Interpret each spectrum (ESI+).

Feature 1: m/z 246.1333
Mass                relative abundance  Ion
60.045              8.8                 C2H6NO+
60.081              11.4                C3H10N+
61.040              60.6
69.070              12.7                C5H9+
70.065              8.5                 C4H8N+
72.081              8.7                 C4H10N+
85.028              100.0               C4H5O2+
85.065              7.9                 C5H9O+
95.085              10.4                C7H11+
97.065              11.3                C6H9O+
99.044              8.6                 C5H7O2+
100.076             68.9                C5H10NO+
101.060             8.4                 C5H9O2+
109.065             9.5                 C7H9O+
111.044             15.5                C6H7O2+
112.076             61.0                C6H10NO+
123.080             8.1                 C8H11O+
125.060             29.2                C7H9O2+
129.055             9.7                 C6H9O3+
137.060             8.5                 C8H9O2+
139.075             9.5                 C8H11O2+
146.060             9.8                 C9H8NO+
150.091             8.1                 C9H12NO+
151.075             32.5                C9H11O2+
153.055             10.5                C8H9O3+
167.070             9.3                 C9H11O3+
168.102             12.6                C9H14NO2+
169.086             93.5                C9H13O3+
182.118             12.4                C10H16NO2+
184.097             15.6                C9H14NO3+
186.113             12.5                C9H16NO3+
187.096             39.6                C9H15O4+
188.071             35.7
200.128             24.4                C10H18NO3+
228.123             8.4                 C11H18NO4+
229.120             28.4
Fragments are those of a acylcarnitine. Mass fits CAR 4:1;O, C11H19NO5, as [M+H]+. RT 0.9 min.

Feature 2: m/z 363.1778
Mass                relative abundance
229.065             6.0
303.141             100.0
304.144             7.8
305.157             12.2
No confident match or formula. RT 0.7 min.

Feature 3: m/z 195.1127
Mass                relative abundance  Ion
61.040              5.4
70.065              14.2                C4H8N+
79.054              4.3                 C6H7+
81.070              4.7                 C6H9+
84.081              6.1                 C5H10N+
89.060              100.0
93.070              8.2                 C7H9+
97.040              4.4                 C4H5N2O+
107.070             7.4
107.085             13.5                C8H11+
108.081             4.7                 C7H10N+
109.065             5.1                 C7H9O+
117.070             7.5                 C9H9+
133.086             26.3
134.096             19.6                C9H12N+
135.080             39.1                C9H11O+
136.112             16.1                C9H14N+
137.071             4.8                 C7H9N2O+
149.096             9.3
150.091             8.1                 C9H12NO+
151.096             4.2
152.047             4.9
152.107             91.0                C9H14NO+
153.111             4.5
167.118             5.7                 C9H15N2O+
176.107             8.9
177.090             4.7
177.103             5.0                 C10H13N2O+
178.086             11.1                C10H12NO2+
195.113             50.1                C10H15N2O2+ (precursor)
The ion is C10H15N2O2+. (p = 0.98). RT 0.8 min.

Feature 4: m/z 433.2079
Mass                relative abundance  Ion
61.040              6.4
146.060             10.9                C9H8NO+
151.075             5.9                 C9H11O2+
169.086             19.3                C9H13O3+
188.071             100.0               C11H10NO2+
189.074             7.4
205.097             44.1                C11H13N2O2+
229.118             11.5                C10H17N2O4+
Likely formula C21H28N4O6 ([M+H]+, ion C21H29N4O6+). (p = 0.94). RT 0.9 min.

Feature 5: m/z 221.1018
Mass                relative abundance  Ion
55.055              15.2                C4H7+
57.034              6.6                 C3H5O+
83.049              19.6                C5H7O+
101.060             100.0               C5H9O2+
111.044             99.4                C6H7O2+
123.080             4.7                 C8H11O+
129.054             78.7                C6H9O3+
147.065             35.7                C6H11O4+
181.072             4.0
185.081             4.4                 C9H13O4+
203.091             77.9                C9H15O5+
The ion is C9H17O6+. (p = 1.00). RT 0.9 min.

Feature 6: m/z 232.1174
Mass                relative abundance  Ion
55.054              8.3                 C4H7+
60.045              8.3                 C2H6NO+
61.040              27.0
70.065              7.3                 C4H8N+
72.081              100.0               C4H10N+
81.070              7.6                 C6H9+
83.085              10.8                C6H11+
86.060              30.5                C4H8NO+
86.096              12.8                C5H12N+
93.070              9.3                 C7H9+
95.049              9.5                 C6H7O+
95.086              10.8                C7H11+
97.065              18.0                C6H9O+
99.044              11.3                C5H7O2+
100.076             8.9                 C5H10NO+
111.044             8.0                 C6H7O2+
111.080             17.4                C7H11O+
112.076             9.2                 C6H10NO+
115.087             7.1
118.086             9.6                 C5H12NO2+
137.060             7.4                 C8H9O2+
139.075             14.2                C8H11O2+
151.075             9.6                 C9H11O2+
153.091             10.3                C9H13O2+
155.070             7.1                 C8H11O3+
157.086             9.2                 C8H13O3+
168.102             29.1                C9H14NO2+
169.086             8.7                 C9H13O3+
170.118             11.2                C9H16NO2+
175.096             27.2                C8H15O4+
186.112             34.4                C9H16NO3+
186.148             10.7
196.096             8.1                 C10H14NO3+
197.080             8.4                 C10H13O4+
214.107             30.3                C10H16NO4+
215.090             7.1
Likely formula C10H17NO5 ([M+H]+, ion C10H18NO5+). (p = 0.95). RT 1.0 min.
Candidates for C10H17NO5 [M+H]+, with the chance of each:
  Suberyl glycine, O=C(O)CCCCCCC(=O)NCC(=O)O: 0.22
  not listed: 0.78

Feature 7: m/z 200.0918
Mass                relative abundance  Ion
81.069              11.8                C6H9+
86.060              9.6                 C4H8NO+
93.070              19.3                C7H9+
95.049              30.0                C6H7O+
95.085              19.3                C7H11+
97.065              14.3                C6H9O+
99.044              15.4                C5H7O2+
109.065             13.4                C7H9O+
110.096             9.9                 C7H12N+
112.076             14.3                C6H10NO+
116.034             9.6                 C4H6NO3+
121.065             15.6                C8H9O+
123.044             12.9                C7H7O2+
123.080             11.8                C8H11O+
125.059             9.1                 C7H9O2+
135.080             21.0
136.075             12.2                C8H10NO+
137.059             13.8                C8H9O2+
138.091             29.7                C8H12NO+
139.075             21.7                C8H11O2+
140.107             19.4
143.070             21.0                C7H11O3+
153.091             15.2
154.086             100.0               C8H12NO2+
155.070             8.6                 C8H11O3+
156.102             25.8                C8H14NO2+
158.117             8.2
161.081             16.4                C7H13O4+
163.075             9.8
164.070             25.6                C9H10NO2+
165.054             12.7                C9H9O3+
172.097             9.3                 C8H14NO3+
181.098             52.6
182.082             21.9                C9H12NO3+
182.101             9.0
200.093             40.7                C9H14NO4+ (precursor)
The ion is C9H14NO4+. (p = 0.98). RT 0.8 min.
Candidates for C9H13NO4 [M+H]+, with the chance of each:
  Anticapsin, NC(CC1CCC(=O)C2OC12)C(=O)O: 0.06
  C#CCCCC(=O)NC(CO)C(=O)O (in silico): 0.04
  not listed: 0.90

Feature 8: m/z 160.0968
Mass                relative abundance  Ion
55.055              5.6                 C4H7+
61.040              9.4
69.070              14.6                C5H9+
70.065              9.2                 C4H8N+
71.049              20.3                C4H7O+
72.081              70.0                C4H10N+
79.054              7.4                 C6H7+
81.070              9.6                 C6H9+
84.015              7.5
95.049              6.8                 C6H7O+
95.085              11.9
96.081              20.9                C6H10N+
97.065              67.0                C6H9O+
98.060              17.5                C5H8NO+
98.068              10.4
99.044              28.4                C5H7O2+
99.055              6.4
100.076             11.1                C5H10NO+
111.044             5.1                 C6H7O2+
113.060             26.8                C6H9O2+
113.071             5.1
114.091             89.2                C6H12NO+
115.075             6.4                 C6H11O2+
118.086             22.9                C5H12NO2+
123.044             5.2
123.080             5.7
124.076             16.4                C7H10NO+
125.060             93.8                C7H9O2+
126.063             5.2
139.051             7.7
141.055             10.1
141.091             29.2
142.086             100.0               C7H12NO2+
142.122             12.5
143.070             49.7                C7H11O3+
160.096             8.5                 C7H14NO3+ (precursor)
Likely formula C7H13NO3 ([M+H]+, ion C7H14NO3+). (p = 0.84). RT 0.7 min.
Candidates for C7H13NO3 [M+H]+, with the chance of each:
  7-amino-7-oxoheptanoic acid, NC(=O)CCCCCC(=O)O: 0.06
  2-amino-3-methyl-5-oxohexanoic acid, CC(=O)CC(C)C(N)C(=O)O: 0.05
  not listed: 0.89

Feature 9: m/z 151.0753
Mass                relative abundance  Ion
55.018              11.9                C3H3O+
67.054              14.7                C5H7+
79.054              12.3                C6H7+
81.033              18.1                C5H5O+
81.070              20.7                C6H9+
84.081              14.7
88.004              17.1
89.060              43.3
91.054              12.1                C7H7+
93.070              15.6                C7H9+
95.049              18.0                C6H7O+
95.085              65.0                C7H11+
97.009              10.8
105.070             79.7                C8H9+
106.073             5.7
107.049             6.4                 C7H7O+
107.085             14.2                C8H11+
108.081             13.2
109.065             30.0                C7H9O+
111.020             7.3
115.054             6.3                 C9H7+
123.080             100.0               C8H11O+
124.076             5.7
124.084             6.4
133.065             64.6                C9H9O+
134.060             5.1
134.068             4.4
134.096             14.3
135.080             4.1
151.075             63.2                C9H11O2+ (precursor)
Formula only (level 4): ion C9H11O2+; adduct uncertain. RT 1.0 min.

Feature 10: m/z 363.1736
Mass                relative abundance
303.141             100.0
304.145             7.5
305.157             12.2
Unassigned. RT 0.9 min.

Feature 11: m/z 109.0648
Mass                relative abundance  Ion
53.039              5.2                 C4H5+
55.055              2.5                 C4H7+
67.054              24.7                C5H7+
79.054              28.6                C6H7+
80.050              2.5
80.057              2.5
81.033              8.5                 C5H5O+
81.070              60.3                C6H9+
82.065              6.1
83.060              4.5
87.004              32.0
91.054              5.5                 C7H7+
93.045              3.2
94.041              4.2
96.009              4.2
107.049             3.3
109.065             100.0               C7H9O+ (precursor)
Likely formula C7H8O ([M+H]+, ion C7H9O+). (p = 0.95). RT 0.9 min.
Candidates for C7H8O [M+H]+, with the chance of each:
  2-Allylfuran, C=CCc1ccco1: 0.06
  3-prop-2-enylfuran, C=CCc1ccoc1: 0.04
  not listed: 0.90

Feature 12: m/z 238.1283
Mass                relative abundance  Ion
89.060              100.0               C4H9O2+
101.060             14.9                C5H9O2+
111.044             18.4                C6H7O2+
129.054             18.7                C6H9O3+
133.086             42.6                C6H13O3+
136.112             6.0
147.065             11.9                C6H11O4+
177.112             5.0                 C8H17O4+
203.091             55.1                C9H15O5+
The ion is C9H20NO6+. (p = 1.00). RT 0.8 min.

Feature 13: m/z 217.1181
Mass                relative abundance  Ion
61.039              13.6
69.070              4.8                 C5H9+
72.081              4.7                 C4H10N+
81.070              4.9                 C6H9+
95.085              16.0                C7H11+
97.065              8.0                 C6H9O+
99.044              4.3                 C5H7O2+
111.080             4.0                 C7H11O+
112.076             23.0                C6H10NO+
121.065             8.7                 C8H9O+
125.060             4.6                 C7H9O2+
126.091             5.6                 C7H12NO+
130.086             11.7                C6H12NO2+
138.091             20.2                C8H12NO+
139.075             16.1                C8H11O2+
142.086             9.9                 C7H12NO2+
143.070             7.6                 C7H11O3+
154.086             8.1                 C8H12NO2+
154.122             5.9
156.102             47.6                C8H14NO2+
157.086             6.8                 C8H13O3+
158.117             20.2                C8H16NO2+
167.081             7.2                 C8H11N2O2+
172.097             9.1                 C8H14NO3+
172.133             8.9
173.092             4.4                 C7H13N2O3+
181.097             100.0               C9H13N2O2+
182.101             4.7
183.102             7.4
185.092             9.3                 C8H13N2O3+
199.108             79.6                C9H15N2O3+
200.092             6.1                 C9H14NO4+
217.119             88.3                C9H17N2O4+ (precursor)
Likely formula C9H16N2O4 ([M+H]+, ion C9H17N2O4+). (p = 0.95). RT 0.8 min.

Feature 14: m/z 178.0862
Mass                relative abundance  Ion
55.018              5.0                 C3H3O+
59.049              3.0                 C3H7O+
73.028              9.1                 C3H5O2+
81.070              4.7                 C6H9+
86.060              4.5                 C4H8NO+
89.060              6.1
91.054              4.9                 C7H7+
93.070              5.3                 C7H9+
95.085              3.9                 C7H11+
97.065              23.7                C6H9O+
105.070             5.0                 C8H9+
107.085             3.4                 C8H11+
108.044             4.6                 C6H6NO+
119.049             8.7                 C8H7O+
119.085             27.3                C9H11+
121.065             3.1                 C8H9O+
123.080             4.7                 C8H11O+
132.065             6.6
132.081             9.4                 C9H10N+
133.065             4.5                 C9H9O+
133.101             4.6
134.096             5.8                 C9H12N+
135.080             5.0                 C9H11O+
136.076             10.9                C8H10NO+
136.112             15.4
137.060             3.7                 C8H9O2+
137.096             3.3
141.091             22.5
142.094             4.1
147.044             9.9                 C9H7O2+
150.091             11.0                C9H12NO+
151.086             4.6
160.075             7.5                 C10H10NO+
161.059             5.9                 C10H9O2+
161.096             4.6
178.086             100.0               C10H12NO2+ (precursor)
The ion is C10H12NO2+. (p = 0.99). RT 0.7 min.

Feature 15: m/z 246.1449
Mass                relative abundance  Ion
61.040              39.6
70.065              10.4                C4H8N+
72.081              7.9                 C4H10N+
84.081              16.2                C5H10N+
86.096              13.9                C5H12N+
97.065              6.3                 C6H9O+
99.044              11.5                C5H7O2+
100.076             18.0                C5H10NO+
111.044             7.0                 C6H7O2+
112.076             27.8                C6H10NO+
116.071             9.8                 C5H10NO2+
123.080             6.4                 C8H11O+
125.060             18.7                C7H9O2+
126.091             32.8                C7H12NO+
132.102             9.3                 C6H14NO2+
132.995             10.7
139.075             6.5                 C8H11O2+
144.102             10.1                C7H14NO2+
150.091             6.5                 C9H12NO+
151.075             32.6                C9H11O2+
167.070             10.2                C9H11O3+
168.102             11.3                C9H14NO2+
169.086             100.0               C9H13O3+
176.985             9.9
184.097             13.6                C9H14NO3+
185.081             7.7                 C9H13O4+
186.112             11.8                C9H16NO3+
187.096             8.0                 C9H15O4+
187.108             11.5                C8H15N2O3+
188.071             10.8
194.996             9.6
200.128             11.2
222.991             14.2
229.119             32.4                C10H17N2O4+
241.001             7.6
246.148             12.3
The ion is C10H20N3O4+. (p = 0.91). RT 0.8 min.

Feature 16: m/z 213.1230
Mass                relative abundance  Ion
61.040              29.9
79.054              5.3                 C6H7+
81.070              4.6                 C6H9+
84.081              21.8                C5H10N+
85.065              82.0                C5H9O+
93.070              11.6                C7H9+
95.049              10.3                C6H7O+
97.065              4.3                 C6H9O+
107.085             24.0                C8H11+
108.081             7.2                 C7H10N+
109.065             17.7                C7H9O+
111.080             4.5                 C7H11O+
117.070             5.5                 C9H9+
125.096             4.9                 C8H13O+
134.096             16.4                C9H12N+
135.080             26.5                C9H11O+
152.107             100.0               C9H14NO+
153.091             62.5                C9H13O2+
170.117             7.9                 C9H16NO2+
178.086             6.7                 C10H12NO2+
195.115             13.3
196.097             7.1                 C10H14NO3+
213.125             17.0                C10H17N2O3+ (precursor)
The ion is C10H17N2O3+. (p = 1.00). RT 0.9 min.

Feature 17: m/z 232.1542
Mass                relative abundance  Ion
60.081              11.2                C3H10N+
61.040              5.2
72.081              10.1                C4H10N+
74.060              10.9                C3H8NO+
85.028              100.0               C4H5O2+
86.060              31.1                C4H8NO+
86.096              17.9                C5H12N+
94.065              4.1                 C6H8N+
100.076             5.6                 C5H10NO+
102.055             5.1                 C4H8NO2+
112.076             4.6                 C6H10NO+
144.102             4.7                 C7H14NO2+
172.097             4.2                 C8H14NO3+
173.081             23.3                C8H13O4+
178.086             4.2
186.112             7.4                 C9H16NO3+
188.118             8.4
214.107             4.4
232.154             61.9                C11H22NO4+ (precursor)
[M+H]+ of CAR 4:0, C11H21NO4 (rule-based lipid annotation). RT 0.6 min.

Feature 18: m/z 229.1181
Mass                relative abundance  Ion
61.040              21.0
72.081              7.5                 C4H10N+
84.044              6.8                 C4H6NO+
86.096              6.3                 C5H12N+
105.070             5.2                 C8H9+
116.071             9.9                 C5H10NO2+
118.086             6.7                 C5H12NO2+
123.080             7.3                 C8H11O+
125.060             16.7                C7H9O2+
133.065             5.9                 C9H9O+
150.091             8.8                 C9H12NO+
151.075             56.0                C9H11O2+
168.102             9.9                 C9H14NO2+
169.086             100.0               C9H13O3+
170.089             4.8
183.113             11.9                C9H15N2O2+
186.112             4.5                 C9H16NO3+
229.119             8.2                 C10H17N2O4+ (precursor)
The ion is C10H17N2O4+. (p = 0.92). RT 0.7 min.

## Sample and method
Source given for the study: built environment
Acquired on: Q Exactive
Preparation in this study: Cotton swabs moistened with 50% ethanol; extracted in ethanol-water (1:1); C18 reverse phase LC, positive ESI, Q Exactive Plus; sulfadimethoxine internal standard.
Extract: 50% ethanol
Method: C18 positive ESI Q Exactive Plus
Surface location: door_handle_lab
Setting: research building
Material: metal surface swab
Study: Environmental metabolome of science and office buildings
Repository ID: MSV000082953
